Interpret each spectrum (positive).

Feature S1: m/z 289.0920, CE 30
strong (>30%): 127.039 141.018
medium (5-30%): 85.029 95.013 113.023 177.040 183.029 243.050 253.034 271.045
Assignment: The ion is C12H17O8+. Observed at 252 s.
Assigned peaks: m/z 85.029 C4H5O2+; m/z 95.013 C5H3O2+; m/z 113.023 C5H5O3+; m/z 127.039 C6H7O3+; m/z 141.018 C6H5O4+; m/z 177.040 C6H9O6+; m/z 183.029 C8H7O5+; m/z 243.050 C10H11O7+ (loss of C2H6O)

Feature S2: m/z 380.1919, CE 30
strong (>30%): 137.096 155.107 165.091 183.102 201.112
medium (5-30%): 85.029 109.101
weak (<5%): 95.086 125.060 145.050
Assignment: Likely formula C16H26O9 ([M+NH4]+, ion C16H30NO9+). Observed at 255 s.
Assigned peaks: m/z 85.029 C4H5O2+; m/z 109.101 C8H13+; m/z 137.096 C9H13O+; m/z 155.107 C9H15O2+; m/z 165.091 C10H13O2+; m/z 183.102 C10H15O3+; m/z 201.112 C10H17O4+

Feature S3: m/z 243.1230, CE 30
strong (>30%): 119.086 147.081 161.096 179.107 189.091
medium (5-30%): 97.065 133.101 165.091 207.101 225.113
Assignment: Likely formula C12H18O5 ([M+H]+, ion C12H19O5+). Observed at 256 s.
Assigned peaks: m/z 97.065 C6H9O+; m/z 119.086 C9H11+; m/z 133.101 C10H13+; m/z 147.081 C10H11O+ (loss of C2H8O4); m/z 161.096 C11H13O+ (loss of CH6O4); m/z 165.091 C10H13O2+ (loss of C2H6O3); m/z 179.107 C11H15O2+ (loss of CH2O2 + H2O); m/z 189.091 C12H13O2+ (loss of 3 H2O); m/z 207.101 C12H15O3+ (loss of 2 H2O); m/z 225.113 C12H17O4+ (loss of H2O)

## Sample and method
Organism: Arabidopsis thaliana
MS platform: Thermo Q Exactive HF hybrid Orbitrap
Sample metadata: method: HILIC amide, positive mode; material: plant tissue
Project: Arabidopsis Nit1 knockout metabolomics
